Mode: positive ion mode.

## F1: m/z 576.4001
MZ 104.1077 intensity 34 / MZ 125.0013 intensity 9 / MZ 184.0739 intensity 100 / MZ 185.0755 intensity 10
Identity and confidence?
LPC 22:2, C30H58NO7P, [M+H]+; lysophosphatidylcholine by its class-specific fragments. Retention 7.7 min.
Peak assignments: 104.1077 C5H14NO+

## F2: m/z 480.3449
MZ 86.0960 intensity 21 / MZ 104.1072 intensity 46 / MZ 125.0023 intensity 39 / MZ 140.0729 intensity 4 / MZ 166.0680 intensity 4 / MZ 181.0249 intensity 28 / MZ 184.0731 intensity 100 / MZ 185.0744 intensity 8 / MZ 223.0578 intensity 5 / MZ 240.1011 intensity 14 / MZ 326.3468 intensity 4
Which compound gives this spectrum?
C24H51NO6P+; most likely C24H50NO6P as [M+H]+. No structure assigned. Class: Glycerophospholipids. (p = 0.97). Retention 8.0 min.
Peak assignments: 86.0960 C5H12N+ | 104.1072 C5H14NO+ | 181.0249 C5H10O5P+ | 184.0731 C5H15NO4P+

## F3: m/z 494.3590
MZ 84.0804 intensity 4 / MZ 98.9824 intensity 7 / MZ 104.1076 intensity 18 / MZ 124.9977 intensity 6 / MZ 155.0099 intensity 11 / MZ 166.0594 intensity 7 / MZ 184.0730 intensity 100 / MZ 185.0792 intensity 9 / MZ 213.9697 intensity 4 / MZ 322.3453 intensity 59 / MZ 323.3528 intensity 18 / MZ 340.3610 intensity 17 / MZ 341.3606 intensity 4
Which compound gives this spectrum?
C25H53NO6P+; most likely C25H52NO6P as [M+H]+. No structure assigned. Class: Glycerophospholipids. (p = 0.98). Retention 8.2 min.
Peak assignments: 84.0804 C5H10N+ | 104.1076 C5H14NO+ | 155.0099 C3H8O5P+ | 184.0730 C5H15NO4P+ | 322.3453 C22H44N+ (C3H9O6P lost)

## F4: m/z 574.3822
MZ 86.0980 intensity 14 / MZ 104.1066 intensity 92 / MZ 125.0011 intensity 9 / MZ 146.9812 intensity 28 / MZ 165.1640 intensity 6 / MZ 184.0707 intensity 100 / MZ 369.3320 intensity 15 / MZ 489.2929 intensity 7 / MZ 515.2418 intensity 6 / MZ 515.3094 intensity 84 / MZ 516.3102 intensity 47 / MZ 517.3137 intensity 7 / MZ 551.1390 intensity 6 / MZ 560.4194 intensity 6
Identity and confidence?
Ion formula C28H58NNaO7P+; adduct and structure open. Class: Glycerophospholipids. (p = 1.00). Retention 8.3 min.
Peak assignments: 104.1066 C5H14NO+ | 146.9812 C2H5NaO4P+ | 165.1640 C12H21+ | 369.3320 C23H45O3+ | 489.2929 C23H47NaO7P+ (C5H11N lost) | 515.3094 C25H49NaO7P+ (C3H9N lost)

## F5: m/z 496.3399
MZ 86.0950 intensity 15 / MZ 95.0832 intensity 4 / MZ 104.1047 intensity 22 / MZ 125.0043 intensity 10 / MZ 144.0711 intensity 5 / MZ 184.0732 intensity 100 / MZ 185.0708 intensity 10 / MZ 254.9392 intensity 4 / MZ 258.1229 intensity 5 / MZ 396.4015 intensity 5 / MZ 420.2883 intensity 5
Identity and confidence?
Ion formula C24H51NO7P+; adduct and structure open. Class: Glycerophospholipids. (p = 0.99). Retention 8.3 min.
Peak assignments: 86.0950 C5H12N+ | 184.0732 C5H15NO4P+ | 258.1229 C12H21NO3P+ | 420.2883 C21H43NO5P+ (C3H8O2 lost)

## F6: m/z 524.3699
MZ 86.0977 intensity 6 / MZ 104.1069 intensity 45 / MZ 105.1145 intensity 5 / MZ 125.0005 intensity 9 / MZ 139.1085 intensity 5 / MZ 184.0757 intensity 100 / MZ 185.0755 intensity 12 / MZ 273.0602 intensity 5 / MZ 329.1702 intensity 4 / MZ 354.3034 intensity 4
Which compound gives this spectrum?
Ion formula C26H55NO7P+; adduct and structure open. Class: Glycerophospholipids. (p = 1.00). Retention 8.4 min.
Peak assignments: 104.1069 C5H14NO+ | 125.0005 C2H6O4P+ | 184.0757 C12H10NO+ | 329.1702 C13H30O7P+ (C13H25N lost)

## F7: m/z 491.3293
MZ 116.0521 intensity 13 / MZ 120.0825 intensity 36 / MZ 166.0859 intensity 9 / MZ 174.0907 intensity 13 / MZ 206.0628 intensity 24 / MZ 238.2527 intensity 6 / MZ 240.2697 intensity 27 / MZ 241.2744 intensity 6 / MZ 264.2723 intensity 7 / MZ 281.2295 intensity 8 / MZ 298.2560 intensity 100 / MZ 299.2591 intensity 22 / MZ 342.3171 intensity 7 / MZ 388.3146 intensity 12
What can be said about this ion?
C28H47N2O3S+; most likely C28H46N2O3S as [M+H]+. No structure assigned. Class: Carboxylic acids and derivatives. (p = 0.98). Retention 9.3 min.
Possible structures for C28H46N2O3S [M+H]+ (probability): CCCCCCCCCCCCCCCC1NC(C(=O)NC(Cc2ccccc2)C(=O)O)CS1 (in silico) 19% | other 81%
Peak assignments: 116.0521 C5H10NS+ | 120.0825 C5H14NS+ | 166.0859 C9H12NO2+ | 174.0907 C11H12NO+ | 206.0628 C11H12NOS+ | 238.2527 C16H32N+ | 240.2697 C16H34N+ | 281.2295 C18H33S+ | 298.2560 C18H36NS+ (C10H11NO3 lost)

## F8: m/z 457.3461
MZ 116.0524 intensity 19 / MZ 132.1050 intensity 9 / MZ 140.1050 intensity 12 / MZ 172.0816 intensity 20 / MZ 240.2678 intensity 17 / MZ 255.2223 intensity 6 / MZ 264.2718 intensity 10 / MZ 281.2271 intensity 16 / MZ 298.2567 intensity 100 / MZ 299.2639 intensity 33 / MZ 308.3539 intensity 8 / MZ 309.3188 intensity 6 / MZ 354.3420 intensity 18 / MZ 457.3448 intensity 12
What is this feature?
C25H49N2O3S+; most likely C25H48N2O3S as [M+H]+. No structure assigned. Class: Carboxylic acids and derivatives. (p = 0.92). Retention 9.3 min.
Peak assignments: 116.0524 C5H10NS+ | 240.2678 C16H34N+ | 281.2271 C18H33S+ (C7H16N2O3 lost) | 298.2567 C18H36NS+ (C7H13NO3 lost) | 457.3448 precursor

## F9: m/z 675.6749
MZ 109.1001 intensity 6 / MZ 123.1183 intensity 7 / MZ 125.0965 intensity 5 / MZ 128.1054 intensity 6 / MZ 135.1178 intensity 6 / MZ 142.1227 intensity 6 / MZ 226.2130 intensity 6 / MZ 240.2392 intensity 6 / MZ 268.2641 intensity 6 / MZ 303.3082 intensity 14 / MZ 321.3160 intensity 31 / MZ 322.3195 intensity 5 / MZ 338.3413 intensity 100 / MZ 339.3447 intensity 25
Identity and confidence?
Ion formula C44H87N2O2+; adduct and structure open. Class: Fatty Acyls. (p = 1.00). Retention 9.7 min.
Peak assignments: 109.1001 C8H13+ | 125.0965 C8H13O+ | 128.1054 C7H14NO+ | 135.1178 C10H15+ | 142.1227 C8H16NO+ | 268.2641 C17H34NO+ | 321.3160 C22H41O+ | 338.3413 C22H44NO+

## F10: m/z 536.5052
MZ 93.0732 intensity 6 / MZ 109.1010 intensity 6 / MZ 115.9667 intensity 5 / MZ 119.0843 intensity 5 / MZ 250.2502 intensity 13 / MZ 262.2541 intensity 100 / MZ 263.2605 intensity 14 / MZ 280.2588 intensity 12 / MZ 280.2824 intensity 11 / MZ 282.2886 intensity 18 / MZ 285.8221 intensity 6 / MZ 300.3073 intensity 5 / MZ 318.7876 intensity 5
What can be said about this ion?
C34H66NO3+; most likely C34H65NO3 as [M+H]+. No structure assigned. Class: Sphingolipids. (p = 0.93). Retention 11.0 min.
Peak assignments: 109.1010 C8H13+ | 119.0843 C9H11+ | 250.2502 C17H32N+ | 262.2541 C18H32N+

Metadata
Species: Mus musculus
Instrument: maXis
Sample metadata: method: C18 reverse phase, ESI positive, maXis Impact HD; treatment: gavage of Taurocholic acid; health: healthy; background: antibiotic treated (ampicillin, vancomycin, neomycin, metronidazole); extract: methanol-water (7:3); material: stomach
Data set: Antibiotic Mice All Tissue
